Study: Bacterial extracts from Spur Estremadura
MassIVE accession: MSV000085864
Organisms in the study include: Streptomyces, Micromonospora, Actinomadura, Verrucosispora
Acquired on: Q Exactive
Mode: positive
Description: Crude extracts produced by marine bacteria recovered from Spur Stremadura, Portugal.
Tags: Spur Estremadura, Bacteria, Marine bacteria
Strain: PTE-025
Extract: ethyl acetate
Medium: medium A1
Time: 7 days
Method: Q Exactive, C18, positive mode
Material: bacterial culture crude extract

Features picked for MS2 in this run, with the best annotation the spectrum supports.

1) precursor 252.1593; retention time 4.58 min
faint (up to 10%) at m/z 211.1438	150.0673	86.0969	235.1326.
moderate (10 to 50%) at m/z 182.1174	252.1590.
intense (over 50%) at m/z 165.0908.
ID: Composition C14H22NO3+; not identified further. Class: Benzene and substituted derivatives.
Annotated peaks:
  m/z 165.0908 C10H13O2+
  m/z 182.1174 C10H16NO2+
  m/z 252.1590 C14H22NO3+ (precursor)

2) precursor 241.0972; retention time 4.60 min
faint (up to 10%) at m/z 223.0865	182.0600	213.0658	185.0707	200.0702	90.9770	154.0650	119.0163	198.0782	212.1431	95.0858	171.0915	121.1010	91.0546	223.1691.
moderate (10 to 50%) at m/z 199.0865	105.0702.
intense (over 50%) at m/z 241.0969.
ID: Ion C14H13N2O2+, likely [M+H]+ of C14H12N2O2; structure open.
Possible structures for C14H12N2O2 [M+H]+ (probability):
  CC(=O)Nc1ccc2[nH]c3ccc(O)cc3c2c1 (in silico) 0.04
  N-(5H-chromeno[3,4-c]pyridin-8-yl)acetamide, CC(=O)Nc1ccc2c(c1)OCc1cnccc1-2 0.04
  N-(10H-phenoxazin-1-yl)acetamide, CC(=O)Nc1cccc2c1Nc1ccccc1O2 0.03
  none of these 0.89
Annotated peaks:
  m/z 91.0546 C7H7+
  m/z 105.0702 C8H9+
  m/z 154.0650 C11H8N+
  m/z 171.0915 C11H11N2+
  m/z 182.0600 C12H8NO+
  m/z 185.0707 C11H9N2O+
  m/z 199.0865 C12H11N2O+
  m/z 200.0702 C12H10NO2+
  m/z 213.0658 C12H9N2O2+
  m/z 223.0865 C14H11N2O+
  m/z 241.0969 C14H13N2O2+ (precursor)

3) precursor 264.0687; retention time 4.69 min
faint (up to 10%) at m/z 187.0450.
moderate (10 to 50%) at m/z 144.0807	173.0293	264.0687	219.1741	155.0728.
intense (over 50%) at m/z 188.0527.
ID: Best ion formula, uncertain: C13H14NO3S+.
Annotated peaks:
  m/z 144.0807 C10H10N+
  m/z 155.0728 C11H9N+•
  m/z 173.0293 C10H7NS+•
  m/z 188.0527 C11H10NS+
  m/z 264.0687 C13H14NO3S+ (precursor)

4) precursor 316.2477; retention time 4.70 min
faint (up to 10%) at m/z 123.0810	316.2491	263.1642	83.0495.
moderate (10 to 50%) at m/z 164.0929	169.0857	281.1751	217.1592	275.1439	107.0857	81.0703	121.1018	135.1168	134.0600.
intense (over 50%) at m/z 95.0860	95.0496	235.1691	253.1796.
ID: Composition C17H34NO4+; not identified further.
Annotated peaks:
  m/z 81.0703 C6H9+
  m/z 83.0495 C5H7O+
  m/z 95.0496 C6H7O+
  m/z 95.0860 C7H11+
  m/z 107.0857 C8H11+
  m/z 121.1018 C9H13+
  m/z 123.0810 C8H11O+
  m/z 135.1168 C10H15+
  m/z 164.0929 C6H14NO4+
  m/z 169.0857 C9H13O3+
  m/z 217.1592 C15H21O+
  m/z 235.1691 C15H23O2+
  m/z 253.1796 C15H25O3+
  m/z 316.2491 C17H34NO4+ (precursor)

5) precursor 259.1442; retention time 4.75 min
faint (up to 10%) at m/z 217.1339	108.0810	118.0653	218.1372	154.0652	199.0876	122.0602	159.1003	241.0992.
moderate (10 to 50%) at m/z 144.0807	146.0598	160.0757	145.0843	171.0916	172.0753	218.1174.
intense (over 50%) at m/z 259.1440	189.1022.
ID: Composition C15H19N2O2+; not identified further.
Annotated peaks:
  m/z 108.0810 C7H10N+
  m/z 118.0653 C8H8N+
  m/z 144.0807 C10H10N+
  m/z 146.0598 C9H8NO+
  m/z 154.0652 C11H8N+
  m/z 160.0757 C10H10NO+
  m/z 171.0916 C11H11N2+
  m/z 172.0753 C11H10NO+
  m/z 189.1022 C11H13N2O+
  m/z 199.0876 C12H11N2O+
  m/z 217.1339 C13H17N2O+
  m/z 218.1174 C13H16NO2+
  m/z 259.1440 C15H19N2O2+ (precursor)

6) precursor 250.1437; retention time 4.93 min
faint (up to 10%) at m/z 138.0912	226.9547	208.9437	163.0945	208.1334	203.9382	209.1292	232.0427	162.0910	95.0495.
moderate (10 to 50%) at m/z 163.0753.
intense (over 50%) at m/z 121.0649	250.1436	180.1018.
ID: Composition C14H20NO3+; not identified further.
Annotated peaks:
  m/z 121.0649 C8H9O+
  m/z 138.0912 C8H12NO+
  m/z 163.0753 C10H11O2+
  m/z 180.1018 C10H14NO2+
  m/z 250.1436 C14H20NO3+ (precursor)

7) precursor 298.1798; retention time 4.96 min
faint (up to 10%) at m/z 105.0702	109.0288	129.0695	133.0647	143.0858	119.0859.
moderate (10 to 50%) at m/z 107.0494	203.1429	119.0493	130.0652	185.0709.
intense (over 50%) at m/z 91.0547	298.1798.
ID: Composition C19H24NO2+; not identified further.
Annotated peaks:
  m/z 91.0547 C7H7+
  m/z 105.0702 C8H9+
  m/z 107.0494 C7H7O+
  m/z 119.0493 C8H7O+
  m/z 130.0652 C9H8N+
  m/z 203.1429 C14H19O+
  m/z 298.1798 C19H24NO2+ (precursor)

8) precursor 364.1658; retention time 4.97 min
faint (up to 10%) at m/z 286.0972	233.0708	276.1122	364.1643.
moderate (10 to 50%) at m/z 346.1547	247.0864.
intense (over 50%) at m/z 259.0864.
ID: Ion C21H22N3O3+, likely [M+H]+ of C21H21N3O3; structure open.
Possible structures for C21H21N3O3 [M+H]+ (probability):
  CC(C)C(=O)NCCC1(O)c2ccccc2-n2c1nc1ccccc1c2=O (in silico) 0.11
  CCCC(=O)NCCC1(O)c2ccccc2-n2c1nc1ccccc1c2=O (in silico) 0.06
  none of these 0.83
Annotated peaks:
  m/z 247.0864 C16H11N2O+
  m/z 259.0864 C17H11N2O+
  m/z 346.1547 C21H20N3O2+
  m/z 364.1643 C21H22N3O3+ (precursor)

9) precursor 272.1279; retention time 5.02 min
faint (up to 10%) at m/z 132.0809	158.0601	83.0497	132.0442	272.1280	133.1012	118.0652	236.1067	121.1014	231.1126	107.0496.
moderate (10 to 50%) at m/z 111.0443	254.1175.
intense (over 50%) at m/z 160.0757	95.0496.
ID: Ion C16H18NO3+, likely [M+H]+ of C16H17NO3; structure open.
Annotated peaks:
  m/z 83.0497 C5H7O+
  m/z 95.0496 C6H7O+
  m/z 111.0443 C6H7O2+
  m/z 132.0442 C8H6NO+
  m/z 132.0809 C9H10N+
  m/z 158.0601 C10H8NO+
  m/z 160.0757 C10H10NO+
  m/z 254.1175 C16H16NO2+
  m/z 272.1280 C16H18NO3+ (precursor)

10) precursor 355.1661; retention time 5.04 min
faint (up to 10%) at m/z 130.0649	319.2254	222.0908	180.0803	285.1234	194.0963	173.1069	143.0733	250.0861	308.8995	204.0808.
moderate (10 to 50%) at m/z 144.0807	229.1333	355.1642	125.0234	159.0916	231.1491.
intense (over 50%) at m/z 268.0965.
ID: Ion C20H23N2O4+, likely [M+H]+ of C20H22N2O4; structure open.
Annotated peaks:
  m/z 125.0234 C6H5O3+
  m/z 130.0649 C9H8N+
  m/z 144.0807 C10H10N+
  m/z 159.0916 C10H11N2+
  m/z 229.1333 C14H17N2O+
  m/z 231.1491 C14H19N2O+
  m/z 268.0965 C16H14NO3+
  m/z 355.1642 C20H23N2O4+ (precursor)

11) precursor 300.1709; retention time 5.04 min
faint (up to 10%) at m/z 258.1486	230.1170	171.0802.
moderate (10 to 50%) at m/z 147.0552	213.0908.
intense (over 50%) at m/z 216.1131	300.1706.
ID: Ion C17H22N3O2+, likely [M+H]+ of C17H21N3O2; structure open.
Annotated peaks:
  m/z 147.0552 C8H7N2O+
  m/z 213.0908 C14H13O2+
  m/z 216.1131 C12H14N3O+
  m/z 230.1170 C14H16NO2+
  m/z 258.1486 C16H20NO2+
  m/z 300.1706 C17H22N3O2+ (precursor)

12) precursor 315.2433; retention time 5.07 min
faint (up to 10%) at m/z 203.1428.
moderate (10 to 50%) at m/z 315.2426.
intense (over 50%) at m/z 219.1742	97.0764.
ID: Best ion formula, uncertain: C20H31N2O+. Class: Benzene and substituted derivatives.
Annotated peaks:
  m/z 97.0764 C5H9N2+
  m/z 219.1742 C15H23O+
  m/z 315.2426 C20H31N2O+ (precursor)

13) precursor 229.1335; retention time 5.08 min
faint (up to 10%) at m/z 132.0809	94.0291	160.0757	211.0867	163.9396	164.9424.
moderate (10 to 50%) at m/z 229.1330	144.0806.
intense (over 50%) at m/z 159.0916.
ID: Composition C14H17N2O+; not identified further.
Annotated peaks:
  m/z 94.0291 C5H4NO+
  m/z 132.0809 C9H10N+
  m/z 144.0806 C10H10N+
  m/z 159.0916 C10H11N2+
  m/z 229.1330 C14H17N2O+ (precursor)

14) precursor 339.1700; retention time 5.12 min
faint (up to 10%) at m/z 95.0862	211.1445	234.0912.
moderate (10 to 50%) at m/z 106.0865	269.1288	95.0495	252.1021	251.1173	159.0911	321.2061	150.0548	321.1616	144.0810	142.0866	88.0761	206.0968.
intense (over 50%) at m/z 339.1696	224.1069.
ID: Ion C20H23N2O3+, likely [M+H]+ of C20H22N2O3; structure open.
Annotated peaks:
  m/z 88.0761 C4H10NO+
  m/z 95.0495 C6H7O+
  m/z 95.0862 C7H11+
  m/z 106.0865 C4H12NO2+
  m/z 142.0866 C7H12NO2+
  m/z 144.0810 C10H10N+
  m/z 150.0548 C8H8NO2+
  m/z 159.0911 C10H11N2+
  m/z 206.0968 C15H12N+
  m/z 224.1069 C15H14NO+
  m/z 234.0912 C16H12NO+
  m/z 251.1173 C16H15N2O+
  m/z 252.1021 C16H14NO2+
  m/z 269.1288 C16H17N2O2+
  m/z 321.1616 C20H21N2O2+
  m/z 339.1696 C20H23N2O3+ (precursor)

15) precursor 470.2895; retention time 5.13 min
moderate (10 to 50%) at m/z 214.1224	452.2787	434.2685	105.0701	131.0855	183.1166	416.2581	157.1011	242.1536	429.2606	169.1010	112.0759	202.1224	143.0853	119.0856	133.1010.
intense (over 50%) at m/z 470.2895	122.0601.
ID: Best ion formula, uncertain: C28H40NO5+.
Annotated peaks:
  m/z 105.0701 C8H9+
  m/z 112.0759 C6H10NO+
  m/z 119.0856 C9H11+
  m/z 122.0601 C7H8NO+
  m/z 131.0855 C10H11+
  m/z 133.1010 C10H13+
  m/z 143.0853 C11H11+
  m/z 157.1011 C12H13+
  m/z 169.1010 C13H13+
  m/z 183.1166 C14H15+
  m/z 202.1224 C13H16NO+
  m/z 214.1224 C14H16NO+
  m/z 242.1536 C16H20NO+
  m/z 416.2581 C28H34NO2+
  m/z 434.2685 C28H36NO3+
  m/z 452.2787 C28H38NO4+
  m/z 470.2895 C28H40NO5+ (precursor)

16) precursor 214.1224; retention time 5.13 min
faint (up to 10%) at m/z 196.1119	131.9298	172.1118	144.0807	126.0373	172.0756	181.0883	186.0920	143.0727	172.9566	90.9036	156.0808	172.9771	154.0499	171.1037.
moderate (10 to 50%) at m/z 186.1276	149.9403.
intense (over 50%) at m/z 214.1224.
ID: Composition C14H16NO+; not identified further.
Annotated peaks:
  m/z 143.0727 C10H9N+•
  m/z 144.0807 C10H10N+
  m/z 156.0808 C11H10N+
  m/z 172.0756 C11H10NO+
  m/z 172.1118 C12H14N+
  m/z 181.0883 C13H11N+•
  m/z 186.0920 C12H12NO+
  m/z 186.1276 C13H16N+
  m/z 196.1119 C14H14N+
  m/z 214.1224 C14H16NO+ (precursor)

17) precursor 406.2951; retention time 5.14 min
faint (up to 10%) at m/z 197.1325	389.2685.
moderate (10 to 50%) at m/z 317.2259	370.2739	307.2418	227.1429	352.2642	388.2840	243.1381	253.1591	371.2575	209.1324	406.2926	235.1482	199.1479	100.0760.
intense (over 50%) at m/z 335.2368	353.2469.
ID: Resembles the [M+H]+ spectrum of a known compound (CC(CCC(=O)OCCN)C1CCC2C3C(O)CC4CC(O)CCC4(C)C3CC(=O)C12C, m/z 450.3214); the precursor differs by -C2H4O. Formula C24H39NO4, [M+H]+. The link is tentative.
Annotated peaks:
  m/z 100.0760 C5H10NO+
  m/z 197.1325 C15H17+
  m/z 199.1479 C15H19+
  m/z 307.2418 C23H31+
  m/z 317.2259 C24H29+
  m/z 335.2368 C24H31O+
  m/z 352.2642 C24H34NO+
  m/z 353.2469 C24H33O2+
  m/z 370.2739 C24H36NO2+
  m/z 371.2575 C24H35O3+
  m/z 388.2840 C24H38NO3+
  m/z 389.2685 C24H37O4+
  m/z 406.2926 C24H40NO4+ (precursor)

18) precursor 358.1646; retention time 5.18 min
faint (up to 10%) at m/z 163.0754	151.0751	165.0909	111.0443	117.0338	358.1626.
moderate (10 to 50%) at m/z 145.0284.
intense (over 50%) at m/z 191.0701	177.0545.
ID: Composition C20H24NO5+; not identified further. Class: Cinnamic acids and derivatives.
Annotated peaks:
  m/z 145.0284 C9H5O2+
  m/z 163.0754 C10H11O2+
  m/z 177.0545 C10H9O3+
  m/z 191.0701 C11H11O3+
  m/z 358.1626 C20H24NO5+ (precursor)

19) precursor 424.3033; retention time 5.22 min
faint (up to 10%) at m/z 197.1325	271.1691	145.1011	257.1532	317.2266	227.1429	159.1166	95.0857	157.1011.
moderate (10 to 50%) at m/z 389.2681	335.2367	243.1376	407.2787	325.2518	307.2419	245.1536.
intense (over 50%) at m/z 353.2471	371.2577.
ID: Composition C24H42NO5+; not identified further. Class: Steroids and steroid derivatives.
Annotated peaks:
  m/z 95.0857 C7H11+
  m/z 145.1011 C11H13+
  m/z 159.1166 C12H15+
  m/z 197.1325 C15H17+
  m/z 227.1429 C16H19O+
  m/z 307.2419 C23H31+
  m/z 325.2518 C23H33O+
  m/z 335.2367 C24H31O+
  m/z 353.2471 C24H33O2+
  m/z 371.2577 C24H35O3+
  m/z 389.2681 C24H37O4+
  m/z 407.2787 C24H39O5+

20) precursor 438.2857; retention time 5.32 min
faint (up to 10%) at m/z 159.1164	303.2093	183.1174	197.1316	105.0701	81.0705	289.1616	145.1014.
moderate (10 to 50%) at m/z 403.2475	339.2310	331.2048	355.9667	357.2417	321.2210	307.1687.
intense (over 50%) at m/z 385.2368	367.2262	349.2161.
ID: Ion C24H40NO6+, likely [M+NH4]+ of C24H36O6; structure open. Class: Steroids and steroid derivatives.
Annotated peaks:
  m/z 81.0705 C6H9+
  m/z 105.0701 C8H9+
  m/z 145.1014 C11H13+
  m/z 159.1164 C12H15+
  m/z 183.1174 C14H15+
  m/z 197.1316 C15H17+
  m/z 303.2093 C23H27+
  m/z 307.1687 C21H23O2+
  m/z 321.2210 C23H29O+
  m/z 339.2310 C23H31O2+
  m/z 349.2161 C24H29O2+
  m/z 357.2417 C23H33O3+
  m/z 367.2262 C24H31O3+
  m/z 385.2368 C24H33O4+
  m/z 403.2475 C24H35O5+

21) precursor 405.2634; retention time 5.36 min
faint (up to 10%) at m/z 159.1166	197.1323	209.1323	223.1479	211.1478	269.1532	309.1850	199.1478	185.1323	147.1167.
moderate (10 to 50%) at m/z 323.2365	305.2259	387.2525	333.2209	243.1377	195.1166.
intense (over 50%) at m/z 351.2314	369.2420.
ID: [M+H]+, C24H36O5, CC(CCC(=O)O)C1CCC2C3C(=O)CC4CC(O)CCC4(C)C3CC(=O)C12C, 3a-7,12-diketo-cholanic-acid [level 2] Stereochemistry is not determined.
Annotated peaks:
  m/z 147.1167 C11H15+
  m/z 159.1166 C12H15+
  m/z 185.1323 C14H17+
  m/z 195.1166 C15H15+
  m/z 197.1323 C15H17+
  m/z 199.1478 C15H19+
  m/z 209.1323 C16H17+
  m/z 211.1478 C16H19+
  m/z 243.1377 C16H19O2+
  m/z 305.2259 C23H29+
  m/z 309.1850 C21H25O2+
  m/z 323.2365 C23H31O+
  m/z 333.2209 C24H29O+
  m/z 351.2314 C24H31O2+
  m/z 369.2420 C24H33O3+
  m/z 387.2525 C24H35O4+

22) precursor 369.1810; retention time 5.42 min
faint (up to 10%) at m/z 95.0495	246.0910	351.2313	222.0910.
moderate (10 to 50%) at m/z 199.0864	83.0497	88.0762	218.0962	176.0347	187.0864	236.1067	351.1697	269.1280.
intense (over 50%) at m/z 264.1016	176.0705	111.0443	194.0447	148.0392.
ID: Ion C21H25N2O4+, likely [M+H]+ of C21H24N2O4; structure open.
Annotated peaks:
  m/z 83.0497 C5H7O+
  m/z 88.0762 C4H10NO+
  m/z 95.0495 C6H7O+
  m/z 111.0443 C6H7O2+
  m/z 148.0392 C8H6NO2+
  m/z 176.0347 C9H6NO3+
  m/z 176.0705 C10H10NO2+
  m/z 187.0864 C11H11N2O+
  m/z 194.0447 C9H8NO4+
  m/z 199.0864 C12H11N2O+
  m/z 218.0962 C16H12N+
  m/z 222.0910 C15H12NO+
  m/z 236.1067 C16H14NO+
  m/z 264.1016 C17H14NO2+
  m/z 269.1280 C16H17N2O2+
  m/z 351.1697 C21H23N2O3+

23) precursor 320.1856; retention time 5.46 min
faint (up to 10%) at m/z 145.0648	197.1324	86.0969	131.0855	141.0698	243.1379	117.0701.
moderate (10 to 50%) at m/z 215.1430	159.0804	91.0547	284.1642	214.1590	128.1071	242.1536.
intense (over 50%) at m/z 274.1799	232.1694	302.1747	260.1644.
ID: Ion C18H26NO4+, likely [M+H]+ of C18H25NO4; structure open.
Possible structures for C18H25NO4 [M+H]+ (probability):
  CC(=O)NC(CC(C)C)C(=O)CC(Cc1ccccc1)C(=O)O (in silico) 0.13
  none of these 0.87
Annotated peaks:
  m/z 86.0969 C5H12N+
  m/z 91.0547 C7H7+
  m/z 117.0701 C9H9+
  m/z 128.1071 C7H14NO+
  m/z 131.0855 C10H11+
  m/z 141.0698 C11H9+
  m/z 145.0648 C10H9O+
  m/z 159.0804 C11H11O+
  m/z 197.1324 C15H17+
  m/z 214.1590 C15H20N+
  m/z 215.1430 C15H19O+
  m/z 232.1694 C15H22NO+
  m/z 242.1536 C16H20NO+
  m/z 243.1379 C16H19O2+
  m/z 260.1644 C16H22NO2+
  m/z 274.1799 C17H24NO2+
  m/z 284.1642 C18H22NO2+
  m/z 302.1747 C18H24NO3+

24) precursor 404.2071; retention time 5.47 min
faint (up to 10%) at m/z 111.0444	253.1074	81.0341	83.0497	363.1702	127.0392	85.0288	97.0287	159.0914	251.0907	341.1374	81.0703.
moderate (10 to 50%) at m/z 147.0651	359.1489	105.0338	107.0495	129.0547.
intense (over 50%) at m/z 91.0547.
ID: Composition C22H30NO6+; not identified further.
Annotated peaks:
  m/z 81.0341 C5H5O+
  m/z 83.0497 C5H7O+
  m/z 91.0547 C7H7+
  m/z 105.0338 C7H5O+
  m/z 107.0495 C7H7O+
  m/z 111.0444 C6H7O2+
  m/z 127.0392 C6H7O3+
  m/z 129.0547 C6H9O3+
  m/z 147.0651 C6H11O4+
  m/z 253.1074 C13H17O5+
  m/z 359.1489 C20H23O6+

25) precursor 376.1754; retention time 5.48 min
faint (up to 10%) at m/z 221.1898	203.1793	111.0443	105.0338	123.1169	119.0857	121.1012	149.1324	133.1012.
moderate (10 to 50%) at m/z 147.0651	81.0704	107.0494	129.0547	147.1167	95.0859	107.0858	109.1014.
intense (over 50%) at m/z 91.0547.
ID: Ion C20H26NO6+, likely [M+NH4]+ of C20H22O6; structure open.
Possible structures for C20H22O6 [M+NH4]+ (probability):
  OCC(O)C1OC(c2ccccc2)OC2COC(c3ccccc3)OC21 0.15
  OCC1OC(c2ccccc2)OC2C(CO)OC(c3ccccc3)OC12 0.09
  OCC1OC(c2ccccc2)OCC(O)C2OC(c3ccccc3)OC12 0.06
  OC1COC(c2ccccc2)OCC2OC(c3ccccc3)OC2C1O 0.05
  OC1COC(c2ccccc2)OC(C2COC(c3ccccc3)O2)C1O 0.05
  none of these 0.60
Annotated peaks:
  m/z 81.0704 C6H9+
  m/z 91.0547 C7H7+
  m/z 95.0859 C7H11+
  m/z 105.0338 C7H5O+
  m/z 107.0494 C7H7O+
  m/z 107.0858 C8H11+
  m/z 109.1014 C8H13+
  m/z 111.0443 C6H7O2+
  m/z 119.0857 C9H11+
  m/z 121.1012 C9H13+
  m/z 123.1169 C9H15+
  m/z 129.0547 C6H9O3+
  m/z 133.1012 C10H13+
  m/z 147.0651 C6H11O4+
  m/z 147.1167 C11H15+
  m/z 149.1324 C11H17+
  m/z 203.1793 C15H23+

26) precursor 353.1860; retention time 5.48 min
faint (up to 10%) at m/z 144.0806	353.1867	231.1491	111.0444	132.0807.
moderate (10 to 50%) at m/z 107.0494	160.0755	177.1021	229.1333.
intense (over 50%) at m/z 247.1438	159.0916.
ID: Ion C21H25N2O3+, likely [M+H]+ of C21H24N2O3; structure open.
Annotated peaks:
  m/z 107.0494 C7H7O+
  m/z 144.0806 C10H10N+
  m/z 159.0916 C10H11N2+
  m/z 160.0755 C10H10NO+
  m/z 177.1021 C10H13N2O+
  m/z 229.1333 C14H17N2O+
  m/z 247.1438 C14H19N2O2+
  m/z 353.1867 C21H25N2O3+ (precursor)

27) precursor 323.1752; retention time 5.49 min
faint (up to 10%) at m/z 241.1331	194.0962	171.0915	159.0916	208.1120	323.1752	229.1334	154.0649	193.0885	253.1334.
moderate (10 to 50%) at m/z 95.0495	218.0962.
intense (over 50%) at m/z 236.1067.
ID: Composition C20H23N2O2+; not identified further.
Annotated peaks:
  m/z 95.0495 C6H7O+
  m/z 159.0916 C10H11N2+
  m/z 171.0915 C11H11N2+
  m/z 194.0962 C14H12N+
  m/z 208.1120 C15H14N+
  m/z 218.0962 C16H12N+
  m/z 229.1334 C14H17N2O+
  m/z 236.1067 C16H14NO+
  m/z 241.1331 C15H17N2O+
  m/z 323.1752 C20H23N2O2+ (precursor)

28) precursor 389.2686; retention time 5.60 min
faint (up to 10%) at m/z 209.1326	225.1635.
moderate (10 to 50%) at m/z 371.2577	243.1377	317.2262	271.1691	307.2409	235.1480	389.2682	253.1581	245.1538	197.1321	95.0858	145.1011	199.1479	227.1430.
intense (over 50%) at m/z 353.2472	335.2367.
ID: Composition C24H37O4+; not identified further. Class: Steroids and steroid derivatives.
Annotated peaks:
  m/z 95.0858 C7H11+
  m/z 145.1011 C11H13+
  m/z 197.1321 C15H17+
  m/z 199.1479 C15H19+
  m/z 209.1326 C16H17+
  m/z 225.1635 C17H21+
  m/z 227.1430 C16H19O+
  m/z 243.1377 C16H19O2+
  m/z 245.1538 C16H21O2+
  m/z 271.1691 C18H23O2+
  m/z 307.2409 C23H31+
  m/z 317.2262 C24H29+
  m/z 335.2367 C24H31O+
  m/z 353.2472 C24H33O2+
  m/z 371.2577 C24H35O3+
  m/z 389.2682 C24H37O4+ (precursor)

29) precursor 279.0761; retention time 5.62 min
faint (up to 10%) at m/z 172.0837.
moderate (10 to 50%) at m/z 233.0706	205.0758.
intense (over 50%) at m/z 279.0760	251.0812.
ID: Ion C16H11N2O3+, likely [M+H]+ of C16H10N2O3; structure open.
Possible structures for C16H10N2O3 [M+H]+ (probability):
  1-(furan-3-yl)-9H-pyrido[3,4-b]indole-3-carboxylic acid, O=C(O)c1cc2c([nH]c3ccccc32)c(-c2ccoc2)n1 0.24
  Dehydroxymethylflazine, O=C(O)c1cc2c([nH]c3ccccc32)c(-c2ccco2)n1 0.23
  O=C(O)C(=O)c1c[nH]c2c1ccc1c3ccccc3[nH]c12 0.04
  11-oxo-5,10-dihydroindolo[3,2-b]quinoline-9-carboxylic acid, O=C(O)c1cccc2c1[nH]c1c(=O)c3ccccc3[nH]c12 0.03
  none of these 0.46
Annotated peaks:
  m/z 205.0758 C14H9N2+
  m/z 233.0706 C15H9N2O+
  m/z 251.0812 C15H11N2O2+
  m/z 279.0760 C16H11N2O3+ (precursor)
